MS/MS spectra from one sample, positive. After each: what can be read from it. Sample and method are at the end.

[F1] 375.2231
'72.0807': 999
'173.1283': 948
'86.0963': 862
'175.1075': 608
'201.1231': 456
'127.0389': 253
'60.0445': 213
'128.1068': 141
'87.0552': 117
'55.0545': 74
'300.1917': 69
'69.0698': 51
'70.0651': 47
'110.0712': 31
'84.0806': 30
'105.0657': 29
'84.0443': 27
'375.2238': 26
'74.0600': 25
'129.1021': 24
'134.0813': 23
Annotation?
C16H31N4O6+; most likely C16H30N4O6 as [M+H]+. No structure assigned. Confidence 0.98. RT 206 s.
Peak assignments: 55.0545 C4H7+ | 60.0445 C2H6NO+ | 69.0698 C5H9+ | 70.0651 C4H8N+ | 72.0807 C4H10N+ | 86.0963 C5H12N+ | 87.0552 C3H7N2O+ | 127.0389 C6H7O3+ | 128.1068 C7H14NO+ | 173.1283 C8H17N2O2+ | 175.1075 C7H15N2O3+ | 201.1231 C9H17N2O3+ | 300.1917 C14H26N3O4+ (loss of C2H5NO2) | 375.2238 C16H31N4O6+ (precursor)
Ranked candidates for C16H30N4O6 [M+H]+: CCC(C)C(NC(=O)C(N)CO)C(=O)NC(C(=O)NCC(=O)O)C(C)C (in silico), p=7% | CC(C)CC(NC(=O)C(N)CO)C(=O)NC(C(=O)NCC(=O)O)C(C)C (in silico), p=5% | other, p=88%

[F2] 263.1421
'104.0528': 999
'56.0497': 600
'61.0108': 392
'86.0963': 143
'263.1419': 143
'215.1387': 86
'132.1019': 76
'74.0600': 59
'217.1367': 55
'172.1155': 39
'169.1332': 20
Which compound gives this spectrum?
C11H23N2O3S+; most likely C11H22N2O3S as [M+H]+. No structure assigned. Confidence 1.00. RT 207 s.
Peak assignments: 56.0497 C3H6N+ | 61.0108 C2H5S+ | 74.0600 C3H8NO+ | 86.0963 C5H12N+ | 104.0528 C4H10NS+ | 132.1019 C6H14NO2+ | 215.1387 C10H19N2O3+ (loss of CH4S) | 217.1367 C10H21N2OS+ (loss of CH2O2) | 263.1419 C11H23N2O3S+ (precursor)
Ranked candidates for C11H22N2O3S [M+H]+: methionylisoleucine, CCC(C)C(NC(=O)C(N)CCSC)C(=O)O, p=42% | Met-Leu, CSCCC(N)C(=O)NC(CC(C)C)C(=O)O, p=17% | other, p=41%

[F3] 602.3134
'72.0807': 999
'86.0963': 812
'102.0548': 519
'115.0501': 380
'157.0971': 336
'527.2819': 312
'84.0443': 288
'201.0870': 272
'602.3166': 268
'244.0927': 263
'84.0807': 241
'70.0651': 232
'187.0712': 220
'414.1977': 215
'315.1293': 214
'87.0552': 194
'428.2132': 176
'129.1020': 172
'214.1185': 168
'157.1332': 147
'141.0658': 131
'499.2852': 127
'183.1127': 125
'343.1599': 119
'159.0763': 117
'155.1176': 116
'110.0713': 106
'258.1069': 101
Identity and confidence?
C25H44N7O10+; most likely C25H43N7O10 as [M+H]+. No structure assigned. Class: Polypeptides. Confidence 0.98. RT 208 s.
Peak assignments: 70.0651 C4H8N+ | 72.0807 C4H10N+ | 84.0443 C4H6NO+ | 84.0807 C5H10N+ | 86.0963 C5H12N+ | 87.0552 C3H7N2O+ | 102.0548 C4H8NO2+ | 110.0713 C5H8N3+ | 115.0501 C4H7N2O2+ | 129.1020 C6H13N2O+ | 141.0658 C6H9N2O2+ | 155.1176 C8H15N2O+ | 157.0971 C7H13N2O2+ | 157.1332 C8H17N2O+ | 159.0763 C6H11N2O3+ | 183.1127 C9H15N2O2+ | 187.0712 C7H11N2O4+ | 201.0870 C8H13N2O4+ | 214.1185 C9H16N3O3+ | 244.0927 C9H14N3O5+ | 258.1069 C8H14N6O4+• | 414.1977 C17H28N5O7+ | 428.2132 C18H30N5O7+ | 499.2852 C22H39N6O7+ | 527.2819 C23H39N6O8+ (loss of C2H5NO2) | 602.3166 C25H44N7O10+ (precursor)

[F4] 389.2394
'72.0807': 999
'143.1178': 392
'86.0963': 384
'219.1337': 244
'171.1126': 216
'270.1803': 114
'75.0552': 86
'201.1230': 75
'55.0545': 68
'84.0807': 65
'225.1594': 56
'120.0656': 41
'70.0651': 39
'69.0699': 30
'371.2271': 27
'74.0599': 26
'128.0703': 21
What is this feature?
C17H33N4O6+; most likely C17H32N4O6 as [M+H]+. No structure assigned. Class: Polypeptides. Confidence 1.00. RT 208 s.
Peak assignments: 55.0545 C4H7+ | 72.0807 C4H10N+ | 75.0552 C2H7N2O+ | 84.0807 C5H10N+ | 86.0963 C5H12N+ | 120.0656 C4H10NO3+ | 143.1178 C7H15N2O+ | 171.1126 C8H15N2O2+ | 201.1230 C9H17N2O3+ | 219.1337 C9H19N2O4+ | 225.1594 C12H21N2O2+ | 270.1803 C13H24N3O3+
Ranked candidates for C17H32N4O6 [M+H]+: CCC(C)C(NC(=O)CN)C(=O)NC(C(=O)NC(C(=O)O)C(C)O)C(C)C (in silico), p=13% | other, p=87%

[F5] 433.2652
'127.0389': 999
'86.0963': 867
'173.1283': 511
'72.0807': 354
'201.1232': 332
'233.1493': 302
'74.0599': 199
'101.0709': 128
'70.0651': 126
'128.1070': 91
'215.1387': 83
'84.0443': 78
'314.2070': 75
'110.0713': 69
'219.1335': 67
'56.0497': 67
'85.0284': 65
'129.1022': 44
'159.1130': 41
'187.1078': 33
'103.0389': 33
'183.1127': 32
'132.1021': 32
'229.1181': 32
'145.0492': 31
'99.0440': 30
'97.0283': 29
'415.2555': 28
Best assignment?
C19H37N4O7+; most likely C19H36N4O7 as [M+H]+. No structure assigned. Confidence 0.98. RT 209 s.
Peak assignments: 56.0497 C3H6N+ | 70.0651 C4H8N+ | 72.0807 C4H10N+ | 74.0599 C3H8NO+ | 84.0443 C4H6NO+ | 85.0284 C4H5O2+ | 86.0963 C5H12N+ | 101.0709 C4H9N2O+ | 110.0713 C5H8N3+ | 127.0389 C6H7O3+ | 128.1070 C7H14NO+ | 129.1022 C6H13N2O+ | 159.1130 C7H15N2O2+ | 173.1283 C8H17N2O2+ | 201.1232 C9H17N2O3+ | 215.1387 C10H19N2O3+ | 219.1335 C9H19N2O4+ | 233.1493 C10H21N2O4+ | 314.2070 C15H28N3O4+

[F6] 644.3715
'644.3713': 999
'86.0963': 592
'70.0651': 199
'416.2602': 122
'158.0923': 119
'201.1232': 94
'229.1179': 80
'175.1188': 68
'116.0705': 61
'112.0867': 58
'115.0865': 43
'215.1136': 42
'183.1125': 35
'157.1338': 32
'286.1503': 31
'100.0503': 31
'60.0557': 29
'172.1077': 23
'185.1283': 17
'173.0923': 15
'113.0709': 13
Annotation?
C27H50N9O9+; most likely C27H49N9O9 as [M+H]+. No structure assigned. Confidence 0.98. RT 212 s.
Peak assignments: 70.0651 C4H8N+ | 86.0963 C5H12N+ | 100.0503 C3H6N3O+ | 112.0867 C5H10N3+ | 115.0865 C5H11N2O+ | 116.0705 C5H10NO2+ | 157.1338 C8H17N2O+ | 158.0923 C6H12N3O2+ | 175.1188 C6H15N4O2+ | 183.1125 C9H15N2O2+ | 201.1232 C9H17N2O3+ | 215.1136 C8H15N4O3+ | 229.1179 C10H17N2O4+ | 644.3713 C27H50N9O9+ (precursor)

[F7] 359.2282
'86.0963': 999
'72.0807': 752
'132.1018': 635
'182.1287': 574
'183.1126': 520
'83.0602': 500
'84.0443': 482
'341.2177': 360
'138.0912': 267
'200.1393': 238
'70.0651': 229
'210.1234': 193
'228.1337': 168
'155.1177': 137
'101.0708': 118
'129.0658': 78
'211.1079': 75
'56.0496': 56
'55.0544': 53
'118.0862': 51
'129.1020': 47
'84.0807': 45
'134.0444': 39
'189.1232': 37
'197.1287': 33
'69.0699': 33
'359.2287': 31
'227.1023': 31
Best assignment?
C16H31N4O5+; most likely C16H30N4O5 as [M+H]+. No structure assigned. Confidence 0.97. RT 212 s.
Peak assignments: 55.0544 C4H7+ | 56.0496 C3H6N+ | 70.0651 C4H8N+ | 72.0807 C4H10N+ | 83.0602 C4H7N2+ | 84.0443 C4H6NO+ | 84.0807 C5H10N+ | 86.0963 C5H12N+ | 101.0708 C4H9N2O+ | 118.0862 C5H12NO2+ | 129.0658 C5H9N2O2+ | 129.1020 C6H13N2O+ | 132.1018 C6H14NO2+ | 138.0912 C8H12NO+ | 155.1177 C8H15N2O+ | 182.1287 C9H16N3O+ | 183.1126 C9H15N2O2+ | 200.1393 C9H18N3O2+ | 210.1234 C10H16N3O2+ | 211.1079 C10H15N2O3+ | 228.1337 C10H18N3O3+ | 341.2177 C16H29N4O4+ (loss of H2O) | 359.2287 C16H31N4O5+ (precursor)

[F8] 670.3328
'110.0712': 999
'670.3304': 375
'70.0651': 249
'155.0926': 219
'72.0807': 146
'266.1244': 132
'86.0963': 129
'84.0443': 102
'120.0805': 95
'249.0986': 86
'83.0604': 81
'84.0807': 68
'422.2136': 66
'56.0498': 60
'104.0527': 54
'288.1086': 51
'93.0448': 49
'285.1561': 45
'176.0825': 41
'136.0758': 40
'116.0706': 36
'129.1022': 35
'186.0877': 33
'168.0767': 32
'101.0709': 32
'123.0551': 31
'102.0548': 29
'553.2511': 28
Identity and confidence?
C28H48N9O8S+; most likely C28H47N9O8S as [M+H]+. No structure assigned. Class: Carboxylic acids and derivatives. Confidence 0.92. RT 213 s.
Peak assignments: 56.0498 C3H6N+ | 70.0651 C4H8N+ | 72.0807 C4H10N+ | 83.0604 C4H7N2+ | 84.0443 C4H6NO+ | 84.0807 C5H10N+ | 86.0963 C5H12N+ | 93.0448 C5H5N2+ | 104.0527 C4H10NS+ | 110.0712 C5H8N3+ | 120.0805 C8H10N+ | 155.0926 C6H11N4O+ | 176.0825 C9H10N3O+ | 249.0986 C11H13N4O3+ | 266.1244 C11H16N5O3+ | 670.3304 C28H48N9O8S+ (precursor)
Ranked candidates for C28H47N9O8S [M+H]+: CSCCC(NC(=O)C(NC(=O)CNC(=O)C(CCC(N)=O)NC(=O)C(N)Cc1cnc[nH]1)C(C)C)C(=O)NC(C(=O)O)C(C)C (in silico), p=18% | other, p=82%

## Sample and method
Species: Mus musculus
Mass spectrometer: Q Exactive
Preparation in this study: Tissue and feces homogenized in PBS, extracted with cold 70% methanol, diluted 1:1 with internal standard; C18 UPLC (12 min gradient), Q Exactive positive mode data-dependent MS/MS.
Run details: extract: 70% methanol; material: cecum
Study: BAAT knockout mouse metabolome
Keywords: Mouse, bile acid, BAAT
